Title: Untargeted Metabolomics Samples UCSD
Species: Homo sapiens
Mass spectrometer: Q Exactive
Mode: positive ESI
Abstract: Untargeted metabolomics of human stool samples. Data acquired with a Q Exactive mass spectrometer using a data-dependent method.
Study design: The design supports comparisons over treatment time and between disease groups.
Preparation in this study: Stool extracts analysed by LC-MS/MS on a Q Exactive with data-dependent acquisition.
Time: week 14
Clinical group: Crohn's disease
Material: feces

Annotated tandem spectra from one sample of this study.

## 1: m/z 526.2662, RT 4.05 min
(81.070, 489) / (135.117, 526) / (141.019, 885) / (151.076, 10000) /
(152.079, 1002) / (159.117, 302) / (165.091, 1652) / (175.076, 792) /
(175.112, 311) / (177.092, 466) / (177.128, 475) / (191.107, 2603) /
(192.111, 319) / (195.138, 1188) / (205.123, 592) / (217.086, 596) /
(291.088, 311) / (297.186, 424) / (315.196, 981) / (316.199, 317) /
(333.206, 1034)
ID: C26H40NO10+; most likely C26H36O10 as [M+NH4]+. No structure assigned. Class: Organooxygen compounds.
Annotated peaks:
  81.070 = C6H9+
  135.117 = C10H15+
  141.019 = C6H5O4+
  151.076 = C9H11O2+
  165.091 = C10H13O2+
  175.076 = C11H11O2+
  177.092 = C11H13O2+
  177.128 = C12H17O+
  191.107 = C12H15O2+
  195.138 = C12H19O2+
  205.123 = C13H17O2+
  217.086 = C13H13O3+
  297.186 = C20H25O2+
  315.196 = C20H27O3+
  333.206 = C20H29O4+

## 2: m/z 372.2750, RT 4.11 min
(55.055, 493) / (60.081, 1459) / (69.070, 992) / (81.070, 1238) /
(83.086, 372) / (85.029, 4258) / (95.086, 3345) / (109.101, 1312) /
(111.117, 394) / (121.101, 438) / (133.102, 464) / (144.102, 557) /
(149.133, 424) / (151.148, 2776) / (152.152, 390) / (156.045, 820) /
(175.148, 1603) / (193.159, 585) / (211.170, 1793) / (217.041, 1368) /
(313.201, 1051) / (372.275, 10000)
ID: CAR 13:1;O, C20H37NO5, [M+H]+; acylcarnitine by its class-specific fragments.
Annotated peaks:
  55.055 = C4H7+
  60.081 = C3H10N+
  69.070 = C5H9+
  81.070 = C6H9+
  83.086 = C6H11+
  85.029 = C4H5O2+
  95.086 = C7H11+
  109.101 = C8H13+
  111.117 = C8H15+
  121.101 = C9H13+
  133.102 = C10H13+
  144.102 = C7H14NO2+
  149.133 = C11H17+
  151.148 = C11H19+
  175.148 = C13H19+
  193.159 = C13H21O+
  211.170 = C13H23O2+
  313.201 = C17H29O5+
  372.275 = C20H38NO5+ precursor

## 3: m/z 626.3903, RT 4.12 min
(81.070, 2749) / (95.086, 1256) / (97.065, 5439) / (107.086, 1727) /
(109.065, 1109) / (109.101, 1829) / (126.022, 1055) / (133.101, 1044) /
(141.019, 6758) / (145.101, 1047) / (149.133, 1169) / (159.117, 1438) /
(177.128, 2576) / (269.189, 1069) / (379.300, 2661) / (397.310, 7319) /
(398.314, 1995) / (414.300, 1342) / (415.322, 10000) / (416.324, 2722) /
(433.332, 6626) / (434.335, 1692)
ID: C33H56NO10+; most likely C33H52O10 as [M+NH4]+. No structure assigned. Class: Steroids and steroid derivatives.
Annotated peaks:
  81.070 = C6H9+
  95.086 = C7H11+
  97.065 = C6H9O+
  107.086 = C8H11+
  109.065 = C7H9O+
  109.101 = C8H13+
  133.101 = C10H13+
  141.019 = C6H5O4+
  145.101 = C11H13+
  149.133 = C11H17+
  159.117 = C12H15+
  177.128 = C12H17O+
  397.310 = C27H41O2+
  414.300 = C26H40NO3+
  415.322 = C27H43O3+
  433.332 = C27H45O4+

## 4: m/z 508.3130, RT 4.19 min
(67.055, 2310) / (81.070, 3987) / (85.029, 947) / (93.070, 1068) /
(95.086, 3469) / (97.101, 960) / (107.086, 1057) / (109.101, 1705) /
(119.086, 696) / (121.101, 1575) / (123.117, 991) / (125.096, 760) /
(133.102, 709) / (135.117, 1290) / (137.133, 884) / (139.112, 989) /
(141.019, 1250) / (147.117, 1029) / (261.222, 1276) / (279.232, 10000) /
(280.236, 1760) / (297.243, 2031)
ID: C24H46NO10+; most likely C24H42O10 as [M+NH4]+. No structure assigned. Class: Fatty Acyls.
Annotated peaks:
  67.055 = C5H7+
  81.070 = C6H9+
  85.029 = C4H5O2+
  93.070 = C7H9+
  95.086 = C7H11+
  97.101 = C7H13+
  107.086 = C8H11+
  109.101 = C8H13+
  119.086 = C9H11+
  121.101 = C9H13+
  123.117 = C9H15+
  125.096 = C8H13O+
  133.102 = C10H13+
  135.117 = C10H15+
  137.133 = C10H17+
  139.112 = C9H15O+
  141.019 = C6H5O4+
  147.117 = C11H15+
  261.222 = C18H29O+
  279.232 = C18H31O2+
  297.243 = C18H33O3+
Chance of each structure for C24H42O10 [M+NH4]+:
  0.11 12-Hydroxy-13-O-glucuronoside-octadec-9Z-enoate, CCCCCC(O)C(CC=CCCCCCCCC(=O)O)OC1OC(C(=O)O)C(O)C(O)C1O
  0.11 12-O-Glucuronoside-13-hydroxyoctadec-9Z-enoate, CCCCCC(OC1OC(C(=O)O)C(O)C(O)C1O)C(O)CC=CCCCCCCCC(=O)O
  0.06 9-Hydroxy-10-O-glucuronoside-12Z-octadecenoate, CCCCCC=CCC(OC1OC(C(=O)O)C(O)C(O)C1O)C(O)CCCCCCCC(=O)O
  0.04 10-Hydroxy-octadec-12Z-enoate-9-glucuronide, CCCCCC=CCC(O)C(CCCCCCCC(=O)O)OC1OC(C(=O)O)C(O)C(O)C1O
  0.68 none of these

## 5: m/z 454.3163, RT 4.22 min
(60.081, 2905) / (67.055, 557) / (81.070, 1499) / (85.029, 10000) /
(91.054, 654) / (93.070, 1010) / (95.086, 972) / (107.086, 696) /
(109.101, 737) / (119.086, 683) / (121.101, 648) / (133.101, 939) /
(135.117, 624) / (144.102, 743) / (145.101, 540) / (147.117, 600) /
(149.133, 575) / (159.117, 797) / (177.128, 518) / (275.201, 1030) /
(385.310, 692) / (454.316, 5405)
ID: CAR 18:3;O2, C25H43NO6, [M+H]+; acylcarnitine by its class-specific fragments. The places of the oxygens and of any double bond are not determined.
Annotated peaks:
  60.081 = C3H10N+
  67.055 = C5H7+
  81.070 = C6H9+
  85.029 = C4H5O2+
  91.054 = C7H7+
  93.070 = C7H9+
  95.086 = C7H11+
  107.086 = C8H11+
  109.101 = C8H13+
  119.086 = C9H11+
  121.101 = C9H13+
  133.101 = C10H13+
  135.117 = C10H15+
  144.102 = C7H14NO2+
  145.101 = C11H13+
  147.117 = C11H15+
  149.133 = C11H17+
  159.117 = C12H15+
  177.128 = C12H17O+
  275.201 = C18H27O2+
  454.316 = C25H44NO6+ precursor

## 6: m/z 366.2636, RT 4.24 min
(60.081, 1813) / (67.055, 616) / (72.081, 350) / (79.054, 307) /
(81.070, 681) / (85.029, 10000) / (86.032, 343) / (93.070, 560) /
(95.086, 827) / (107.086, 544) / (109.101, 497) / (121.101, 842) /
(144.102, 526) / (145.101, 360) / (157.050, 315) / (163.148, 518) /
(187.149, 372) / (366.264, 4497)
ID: Fragments are those of a acylcarnitine. Mass fits CAR 14:3, C21H35NO4, as [M+H]+. The chain is known only by its carbons and double bonds.
Annotated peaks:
  60.081 = C3H10N+
  67.055 = C5H7+
  81.070 = C6H9+
  85.029 = C4H5O2+
  93.070 = C7H9+
  95.086 = C7H11+
  107.086 = C8H11+
  109.101 = C8H13+
  121.101 = C9H13+
  144.102 = C7H14NO2+
  163.148 = C12H19+
  366.264 = C21H36NO4+ precursor

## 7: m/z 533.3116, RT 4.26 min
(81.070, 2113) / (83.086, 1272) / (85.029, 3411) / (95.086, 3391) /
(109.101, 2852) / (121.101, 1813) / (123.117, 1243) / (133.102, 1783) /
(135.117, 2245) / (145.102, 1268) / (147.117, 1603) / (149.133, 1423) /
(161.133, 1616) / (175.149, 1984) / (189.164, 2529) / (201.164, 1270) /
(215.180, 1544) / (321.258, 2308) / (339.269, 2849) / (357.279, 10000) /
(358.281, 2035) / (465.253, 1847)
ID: Ion formula C30H45O8+; adduct and structure open. Class: Steroids and steroid derivatives.
Annotated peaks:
  81.070 = C6H9+
  83.086 = C6H11+
  85.029 = C4H5O2+
  95.086 = C7H11+
  109.101 = C8H13+
  121.101 = C9H13+
  123.117 = C9H15+
  133.102 = C10H13+
  135.117 = C10H15+
  145.102 = C11H13+
  147.117 = C11H15+
  149.133 = C11H17+
  161.133 = C12H17+
  175.149 = C13H19+
  189.164 = C14H21+
  201.164 = C15H21+
  215.180 = C16H23+
  321.258 = C24H33+
  339.269 = C24H35O+
  357.279 = C24H37O2+
Chance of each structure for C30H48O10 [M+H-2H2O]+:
  0.06 chenodeoxycholoyl-24-O-(beta-glucuronate), CC(CCC(=O)OC1OC(C(=O)O)C(O)C(O)C1O)C1CCC2C3C(O)CC4CC(O)CCC4(C)C3CCC12C
  0.04 hyodeoxycholoyl-24-O-(beta-glucuronate), CC(CCC(=O)OC1OC(C(=O)O)C(O)C(O)C1O)C1CCC2C3CC(O)C4CC(O)CCC4(C)C3CCC12C
  0.03 hyodeoxycholate 6-O-(beta-glucuronate), CC(CCC(=O)O)C1CCC2C3CC(OC4OC(C(=O)O)C(O)C(O)C4O)C4CC(O)CCC4(C)C3CCC12C
  0.03 deoxycholoyl-24-O-(beta-glucuronate), CC(CCC(=O)OC1OC(C(=O)O)C(O)C(O)C1O)C1CCC2C3CCC4CC(O)CCC4(C)C3CC(O)C12C
  0.84 none of these

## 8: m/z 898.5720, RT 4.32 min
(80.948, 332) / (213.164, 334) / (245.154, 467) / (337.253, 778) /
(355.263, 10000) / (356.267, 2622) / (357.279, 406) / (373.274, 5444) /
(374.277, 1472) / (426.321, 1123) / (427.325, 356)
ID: No annotation.

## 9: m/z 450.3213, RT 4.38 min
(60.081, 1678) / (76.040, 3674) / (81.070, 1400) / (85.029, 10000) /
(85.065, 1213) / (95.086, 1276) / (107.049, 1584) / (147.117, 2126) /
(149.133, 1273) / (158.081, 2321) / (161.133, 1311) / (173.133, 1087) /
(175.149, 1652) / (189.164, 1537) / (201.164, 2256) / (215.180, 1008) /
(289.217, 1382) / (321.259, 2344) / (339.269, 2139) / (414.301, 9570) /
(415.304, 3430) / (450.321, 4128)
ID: Level 3: CAR 19:4;O | C26H43NO5 | [M+H]+.
Annotated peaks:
  60.081 = C3H10N+
  76.040 = C2H6NO2+
  81.070 = C6H9+
  85.029 = C4H5O2+
  85.065 = C5H9O+
  95.086 = C7H11+
  107.049 = C7H7O+
  147.117 = C11H15+
  149.133 = C11H17+
  158.081 = C7H12NO3+
  161.133 = C12H17+
  173.133 = C13H17+
  175.149 = C13H19+
  189.164 = C14H21+
  201.164 = C15H21+
  215.180 = C16H23+
  289.217 = C19H29O2+
  321.259 = C24H33+
  339.269 = C24H35O+
  414.301 = C26H40NO3+
  450.321 = C26H44NO5+ precursor

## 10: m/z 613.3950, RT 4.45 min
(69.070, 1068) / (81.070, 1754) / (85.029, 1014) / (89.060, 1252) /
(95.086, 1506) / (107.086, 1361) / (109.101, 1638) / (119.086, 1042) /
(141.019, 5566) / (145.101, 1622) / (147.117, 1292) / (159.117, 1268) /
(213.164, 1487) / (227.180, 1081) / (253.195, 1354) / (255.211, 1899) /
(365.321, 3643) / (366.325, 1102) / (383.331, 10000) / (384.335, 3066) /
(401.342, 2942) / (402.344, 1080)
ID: C33H57O10+; most likely C33H56O10 as [M+H]+. No structure assigned. Class: Steroids and steroid derivatives.
Annotated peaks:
  69.070 = C5H9+
  81.070 = C6H9+
  85.029 = C4H5O2+
  89.060 = C4H9O2+
  95.086 = C7H11+
  107.086 = C8H11+
  109.101 = C8H13+
  119.086 = C9H11+
  141.019 = C6H5O4+
  145.101 = C11H13+
  147.117 = C11H15+
  159.117 = C12H15+
  213.164 = C16H21+
  227.180 = C17H23+
  253.195 = C19H25+
  255.211 = C19H27+
  383.331 = C27H43O+
  401.342 = C27H45O2+
Chance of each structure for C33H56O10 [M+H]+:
  0.28 cholestane-3,7,12,25-tetrol-3-glucuronide, CC(CCCC(C)(C)O)C1CCC2C3C(O)CC4CC(OC5OC(C(=O)O)C(O)C(O)C5O)CCC4(C)C3CC(O)C12C
  0.03 CC(C)C(O)CCC(C)C1CCC2C3C(O)CC4CC(OC5OC(C(=O)O)C(O)C(O)C5O)CCC4(C)C3CC(O)C12C (in silico)
  0.69 none of these

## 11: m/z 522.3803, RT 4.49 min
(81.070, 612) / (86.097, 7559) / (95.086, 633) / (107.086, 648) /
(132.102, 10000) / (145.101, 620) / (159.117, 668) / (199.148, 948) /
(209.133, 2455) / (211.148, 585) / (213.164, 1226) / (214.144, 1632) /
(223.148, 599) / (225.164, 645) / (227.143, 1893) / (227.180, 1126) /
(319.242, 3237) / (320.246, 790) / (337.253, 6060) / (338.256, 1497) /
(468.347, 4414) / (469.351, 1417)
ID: Leucocholic acid, CC(C)CC(NC(=O)CCC(C)C1CCC2C3C(O)CC4CC(O)CCC4(C)C3CC(O)C12C)C(=O)O or a close isomer (C30H51NO6, [M+H]+). Class: Steroids and steroid derivatives.
Annotated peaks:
  81.070 = C6H9+
  86.097 = C5H12N+
  95.086 = C7H11+
  107.086 = C8H11+
  132.102 = C6H14NO2+
  145.101 = C11H13+
  159.117 = C12H15+
  199.148 = C15H19+
  209.133 = C16H17+
  211.148 = C16H19+
  213.164 = C16H21+
  214.144 = C11H20NO3+
  223.148 = C17H19+
  225.164 = C17H21+
  227.143 = C16H19O+
  227.180 = C17H23+
  468.347 = C30H46NO3+
Chance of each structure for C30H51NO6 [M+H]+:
  0.08 Leucocholic acid, CC(C)CC(NC(=O)CCC(C)C1CCC2C3C(O)CC4CC(O)CCC4(C)C3CC(O)C12C)C(=O)O
  0.06 Ile-CA, CCC(C)C(NC(=O)CCC(C)C1CCC2C3C(O)CC4CC(O)CCC4(C)C3CC(O)C12C)C(=O)O
  0.06 CC(CCC(=O)NCCCCCC(=O)O)C1CCC2C3C(O)CC4CC(O)CCC4(C)C3CC(O)C12C
  0.03 CCC(C)C(NC(=O)CCC(C)C1CCC2C3CC(O)C4CC(O)CCC4(C)C3CC(O)C12C)C(=O)O
  0.03 COC(=O)C(NC(=O)CCC(C)C1CCC2C3C(O)CC4CC(O)CCC4(C)C3CC(O)C12C)C(C)C
  0.74 none of these

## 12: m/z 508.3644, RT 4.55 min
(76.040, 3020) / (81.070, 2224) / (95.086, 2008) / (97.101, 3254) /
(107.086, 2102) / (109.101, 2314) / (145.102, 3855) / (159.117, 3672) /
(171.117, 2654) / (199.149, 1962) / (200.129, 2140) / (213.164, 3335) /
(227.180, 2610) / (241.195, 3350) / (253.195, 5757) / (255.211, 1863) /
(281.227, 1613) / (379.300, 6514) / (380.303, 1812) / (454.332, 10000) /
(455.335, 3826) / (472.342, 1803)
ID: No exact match. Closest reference: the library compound, CC(CCCNCC(=O)O)C1CCC2C3C(O)CC4CC(O)CCC4(C)C3CC(O)C12C ([M+H]+ 452.3370), shifted by +56.0262 (+C3H4O). That gives C29H49NO6 ([M+H]+). Treat the relationship as a lead only.
Annotated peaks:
  81.070 = C6H9+
  95.086 = C7H11+
  107.086 = C8H11+
  109.101 = C8H13+
  145.102 = C11H13+
  159.117 = C12H15+
  171.117 = C13H15+
  199.149 = C15H19+
  200.129 = C10H18NO3+
  213.164 = C16H21+
  227.180 = C17H23+
  241.195 = C18H25+
  253.195 = C19H25+
  379.300 = C27H39O+
  454.332 = C29H44NO3+
  472.342 = C29H46NO4+

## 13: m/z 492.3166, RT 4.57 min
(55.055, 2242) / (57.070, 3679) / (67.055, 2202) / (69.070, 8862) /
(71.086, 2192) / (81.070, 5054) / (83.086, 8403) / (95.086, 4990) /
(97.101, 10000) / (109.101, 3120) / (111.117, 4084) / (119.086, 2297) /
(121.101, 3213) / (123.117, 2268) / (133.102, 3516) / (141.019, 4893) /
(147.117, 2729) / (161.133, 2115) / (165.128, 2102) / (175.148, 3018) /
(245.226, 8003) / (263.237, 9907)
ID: C24H46NO9+; most likely C24H42O9 as [M+NH4]+. No structure assigned. Class: Fatty Acyls.
Annotated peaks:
  55.055 = C4H7+
  57.070 = C4H9+
  67.055 = C5H7+
  69.070 = C5H9+
  71.086 = C5H11+
  81.070 = C6H9+
  83.086 = C6H11+
  95.086 = C7H11+
  97.101 = C7H13+
  109.101 = C8H13+
  111.117 = C8H15+
  119.086 = C9H11+
  121.101 = C9H13+
  123.117 = C9H15+
  133.102 = C10H13+
  141.019 = C6H5O4+
  147.117 = C11H15+
  161.133 = C12H17+
  165.128 = C11H17O+
  175.148 = C13H19+
  245.226 = C18H29+
  263.237 = C18H31O+
Chance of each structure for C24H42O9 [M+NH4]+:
  0.08 CCCCCCC(CC=CCCCCCCCC(=O)O)OC1OC(C(=O)O)C(O)C(O)C1O (in silico)
  0.03 CCCCCCCCC=CC(CCCCCCC(=O)O)OC1OC(C(=O)O)C(O)C(O)C1O (in silico)
  0.89 none of these

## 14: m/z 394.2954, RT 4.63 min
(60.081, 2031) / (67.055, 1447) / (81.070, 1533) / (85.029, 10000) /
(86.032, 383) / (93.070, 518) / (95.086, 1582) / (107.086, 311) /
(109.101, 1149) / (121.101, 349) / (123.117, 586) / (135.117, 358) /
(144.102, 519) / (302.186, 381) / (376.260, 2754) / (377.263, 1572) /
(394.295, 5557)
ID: Ion formula C23H40NO4+; adduct and structure open. Class: Fatty Acyls.
Annotated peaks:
  60.081 = C3H10N+
  67.055 = C5H7+
  81.070 = C6H9+
  85.029 = C4H5O2+
  93.070 = C7H9+
  95.086 = C7H11+
  109.101 = C8H13+
  123.117 = C9H15+
  144.102 = C7H14NO2+
  394.295 = C23H40NO4+ precursor

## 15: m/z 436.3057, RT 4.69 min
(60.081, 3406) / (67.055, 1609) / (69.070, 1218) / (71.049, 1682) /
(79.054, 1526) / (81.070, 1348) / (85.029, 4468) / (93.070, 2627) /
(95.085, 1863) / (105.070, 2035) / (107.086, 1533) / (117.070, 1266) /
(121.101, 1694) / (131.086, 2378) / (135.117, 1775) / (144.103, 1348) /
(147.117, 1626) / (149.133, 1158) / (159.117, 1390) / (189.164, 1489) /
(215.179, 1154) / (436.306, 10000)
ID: Lipid: CAR 18:4;O (C25H41NO5, [M+H]+).
Annotated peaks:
  60.081 = C3H10N+
  67.055 = C5H7+
  69.070 = C5H9+
  71.049 = C4H7O+
  79.054 = C6H7+
  81.070 = C6H9+
  85.029 = C4H5O2+
  93.070 = C7H9+
  95.085 = C7H11+
  105.070 = C8H9+
  107.086 = C8H11+
  117.070 = C9H9+
  121.101 = C9H13+
  131.086 = C10H11+
  135.117 = C10H15+
  144.103 = C7H14NO2+
  147.117 = C11H15+
  149.133 = C11H17+
  159.117 = C12H15+
  189.164 = C14H21+
  215.179 = C16H23+
  436.306 = C25H42NO5+ precursor

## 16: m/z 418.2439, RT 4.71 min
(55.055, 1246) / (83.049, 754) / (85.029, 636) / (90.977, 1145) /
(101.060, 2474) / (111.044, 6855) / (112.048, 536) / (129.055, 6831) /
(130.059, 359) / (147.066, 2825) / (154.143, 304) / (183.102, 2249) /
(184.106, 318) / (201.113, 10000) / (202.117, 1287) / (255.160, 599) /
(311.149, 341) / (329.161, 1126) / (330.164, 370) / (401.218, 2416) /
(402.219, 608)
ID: Formula C20H32O8, ion [M+NH4]+. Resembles (AA-BD)2 cylic (O=C1CCCCC(=O)OCCCCOC(=O)CCCCC(=O)OCCCCO1) but not peak for peak; possibly an isomer.
Annotated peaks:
  55.055 = C4H7+
  83.049 = C5H7O+
  101.060 = C5H9O2+
  111.044 = C6H7O2+
  129.055 = C6H9O3+
  147.066 = C6H11O4+
  183.102 = C10H15O3+
  201.113 = C10H17O4+
  255.160 = C14H23O4+
  401.218 = C20H33O8+

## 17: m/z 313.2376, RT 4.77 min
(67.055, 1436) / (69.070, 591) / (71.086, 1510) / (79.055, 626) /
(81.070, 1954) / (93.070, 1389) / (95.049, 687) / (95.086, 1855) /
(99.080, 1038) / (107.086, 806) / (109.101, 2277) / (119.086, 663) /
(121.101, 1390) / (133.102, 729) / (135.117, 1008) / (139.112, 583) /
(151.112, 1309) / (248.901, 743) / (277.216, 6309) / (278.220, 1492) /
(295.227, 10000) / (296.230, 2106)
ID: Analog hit: FA 18:2;O3 | [M+H-H2O]+ | delta +2.0157 | +H2. That gives C18H33O4+. Treat the relationship as a lead only.
Annotated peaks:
  67.055 = C5H7+
  69.070 = C5H9+
  71.086 = C5H11+
  79.055 = C6H7+
  81.070 = C6H9+
  93.070 = C7H9+
  95.049 = C6H7O+
  95.086 = C7H11+
  99.080 = C6H11O+
  107.086 = C8H11+
  109.101 = C8H13+
  119.086 = C9H11+
  121.101 = C9H13+
  133.102 = C10H13+
  135.117 = C10H15+
  139.112 = C9H15O+
  151.112 = C10H15O+
  277.216 = C18H29O2+
  295.227 = C18H31O3+

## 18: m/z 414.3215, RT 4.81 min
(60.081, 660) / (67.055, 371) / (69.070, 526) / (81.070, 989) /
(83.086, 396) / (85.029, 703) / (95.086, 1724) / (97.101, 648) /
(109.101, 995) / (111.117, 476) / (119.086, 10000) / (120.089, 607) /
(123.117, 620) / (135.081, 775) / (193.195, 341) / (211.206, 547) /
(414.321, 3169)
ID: Ion formula C23H44NO5+; adduct and structure open.
Annotated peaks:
  60.081 = C3H10N+
  69.070 = C5H9+
  81.070 = C6H9+
  85.029 = C4H5O2+
  95.086 = C7H11+
  97.101 = C7H13+
  109.101 = C8H13+
  111.117 = C8H15+
  119.086 = C9H11+
  123.117 = C9H15+
  135.081 = C9H11O+
  211.206 = C14H27O+
  414.321 = C23H44NO5+ precursor

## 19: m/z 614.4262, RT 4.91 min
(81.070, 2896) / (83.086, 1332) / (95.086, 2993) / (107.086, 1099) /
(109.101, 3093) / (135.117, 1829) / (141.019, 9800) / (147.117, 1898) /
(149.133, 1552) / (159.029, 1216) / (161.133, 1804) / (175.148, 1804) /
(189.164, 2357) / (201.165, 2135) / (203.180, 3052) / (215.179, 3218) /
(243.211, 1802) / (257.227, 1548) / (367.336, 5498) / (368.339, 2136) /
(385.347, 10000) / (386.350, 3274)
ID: C33H60NO9+; most likely C33H56O9 as [M+NH4]+. No structure assigned. Class: Steroids and steroid derivatives.
Annotated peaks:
  81.070 = C6H9+
  83.086 = C6H11+
  95.086 = C7H11+
  107.086 = C8H11+
  109.101 = C8H13+
  135.117 = C10H15+
  141.019 = C6H5O4+
  147.117 = C11H15+
  149.133 = C11H17+
  159.029 = C6H7O5+
  161.133 = C12H17+
  175.148 = C13H19+
  189.164 = C14H21+
  201.165 = C15H21+
  203.180 = C15H23+
  215.179 = C16H23+
  243.211 = C18H27+
  257.227 = C19H29+
  385.347 = C27H45O+

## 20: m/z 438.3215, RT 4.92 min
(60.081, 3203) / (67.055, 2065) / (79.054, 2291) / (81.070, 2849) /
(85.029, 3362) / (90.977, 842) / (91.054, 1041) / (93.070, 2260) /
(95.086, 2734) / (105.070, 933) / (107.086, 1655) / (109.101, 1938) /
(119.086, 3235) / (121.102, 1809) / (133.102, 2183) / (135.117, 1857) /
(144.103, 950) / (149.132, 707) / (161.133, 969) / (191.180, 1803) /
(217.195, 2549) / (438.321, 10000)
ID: [M+H]+ of CAR 18:3;O, C25H43NO5 (rule-based lipid annotation).
Annotated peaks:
  60.081 = C3H10N+
  67.055 = C5H7+
  79.054 = C6H7+
  81.070 = C6H9+
  85.029 = C4H5O2+
  91.054 = C7H7+
  93.070 = C7H9+
  95.086 = C7H11+
  105.070 = C8H9+
  107.086 = C8H11+
  109.101 = C8H13+
  119.086 = C9H11+
  121.102 = C9H13+
  133.102 = C10H13+
  135.117 = C10H15+
  144.103 = C7H14NO2+
  149.132 = C11H17+
  161.133 = C12H17+
  191.180 = C14H23+
  217.195 = C16H25+
  438.321 = C25H44NO5+ precursor

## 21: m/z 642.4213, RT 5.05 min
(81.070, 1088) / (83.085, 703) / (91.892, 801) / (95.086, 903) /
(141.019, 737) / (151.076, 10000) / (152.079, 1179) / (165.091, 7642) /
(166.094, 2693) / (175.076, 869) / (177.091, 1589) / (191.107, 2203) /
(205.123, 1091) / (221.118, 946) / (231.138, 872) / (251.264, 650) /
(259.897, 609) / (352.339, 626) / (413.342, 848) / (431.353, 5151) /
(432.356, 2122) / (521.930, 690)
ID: C34H60NO10+; most likely C34H56O10 as [M+NH4]+. No structure assigned.
Annotated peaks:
  81.070 = C6H9+
  83.085 = C6H11+
  95.086 = C7H11+
  141.019 = C6H5O4+
  151.076 = C9H11O2+
  165.091 = C10H13O2+
  175.076 = C11H11O2+
  177.091 = C11H13O2+
  191.107 = C12H15O2+
  205.123 = C13H17O2+
  221.118 = C13H17O3+
  231.138 = C15H19O2+
  413.342 = C28H45O2+
  431.353 = C28H47O3+

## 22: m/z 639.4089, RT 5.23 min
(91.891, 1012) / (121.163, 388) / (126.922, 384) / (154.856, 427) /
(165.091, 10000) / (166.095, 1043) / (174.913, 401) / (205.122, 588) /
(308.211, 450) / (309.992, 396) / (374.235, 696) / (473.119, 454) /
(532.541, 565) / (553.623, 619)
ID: Unassigned.

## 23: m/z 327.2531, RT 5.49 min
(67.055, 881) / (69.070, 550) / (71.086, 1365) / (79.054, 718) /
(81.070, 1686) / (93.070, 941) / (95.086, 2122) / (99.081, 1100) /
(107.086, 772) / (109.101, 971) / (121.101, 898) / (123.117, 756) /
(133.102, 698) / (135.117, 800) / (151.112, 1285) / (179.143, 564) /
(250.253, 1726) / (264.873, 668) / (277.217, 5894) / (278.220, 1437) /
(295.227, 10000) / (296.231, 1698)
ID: C19H35O4+; most likely C19H34O4 as [M+H]+. No structure assigned.
Annotated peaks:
  67.055 = C5H7+
  69.070 = C5H9+
  71.086 = C5H11+
  79.054 = C6H7+
  81.070 = C6H9+
  93.070 = C7H9+
  95.086 = C7H11+
  99.081 = C6H11O+
  107.086 = C8H11+
  109.101 = C8H13+
  121.101 = C9H13+
  123.117 = C9H15+
  133.102 = C10H13+
  135.117 = C10H15+
  151.112 = C10H15O+
  179.143 = C12H19O+
  277.217 = C18H29O2+
  295.227 = C18H31O3+

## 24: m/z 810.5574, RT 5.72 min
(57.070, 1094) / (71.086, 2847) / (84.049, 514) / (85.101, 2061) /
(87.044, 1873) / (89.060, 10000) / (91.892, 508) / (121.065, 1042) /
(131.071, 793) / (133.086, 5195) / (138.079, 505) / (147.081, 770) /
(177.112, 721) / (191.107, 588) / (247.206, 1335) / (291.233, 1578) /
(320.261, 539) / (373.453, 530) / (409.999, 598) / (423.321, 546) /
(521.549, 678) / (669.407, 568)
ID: C41H80NO14+; most likely C41H76O14 as [M+NH4]+. No structure assigned. Class: Phenol ethers.
Annotated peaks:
  57.070 = C4H9+
  71.086 = C5H11+
  85.101 = C6H13+
  87.044 = C4H7O2+
  89.060 = C4H9O2+
  121.065 = C8H9O+
  131.071 = C6H11O3+
  133.086 = C6H13O3+
  147.081 = C10H11O+
  177.112 = C8H17O4+
  191.107 = C12H15O2+
  247.206 = C17H27O+
  291.233 = C19H31O2+
  669.407 = C32H61O14+
Chance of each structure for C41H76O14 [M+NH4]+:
  0.44 CCCCCCCCCc1ccc(OCCOCCOCCOCCOCCOCCOCCOCCOCCOCCOCCOCCOCCO)cc1
  0.04 CCCCCC(C)(CC)c1ccc(OCCOCCOCCOCCOCCOCCOCCOCCOCCOCCOCCOCCOCCO)cc1
  0.04 CCCCCCC(C)(C)c1ccc(OCCOCCOCCOCCOCCOCCOCCOCCOCCOCCOCCOCCOCCO)cc1
  0.03 CCC(C)CCC(CC)c1ccc(OCCOCCOCCOCCOCCOCCOCCOCCOCCOCCOCCOCCOCCO)cc1
  0.45 none of these

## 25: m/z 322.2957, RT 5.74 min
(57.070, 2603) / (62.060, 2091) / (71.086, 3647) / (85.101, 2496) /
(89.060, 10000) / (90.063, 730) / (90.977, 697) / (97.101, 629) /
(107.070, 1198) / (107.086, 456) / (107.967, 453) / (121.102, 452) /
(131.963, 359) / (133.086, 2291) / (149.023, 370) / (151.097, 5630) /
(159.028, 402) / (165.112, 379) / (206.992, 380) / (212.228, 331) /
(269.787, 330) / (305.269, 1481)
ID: Ion formula C17H40NO4+; adduct and structure open. Class: Organooxygen compounds.
Annotated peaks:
  57.070 = C4H9+
  71.086 = C5H11+
  85.101 = C6H13+
  97.101 = C7H13+
  107.070 = C4H11O3+
  107.086 = C8H11+
  121.102 = C9H13+
  151.097 = C6H15O4+
  305.269 = C17H37O4+
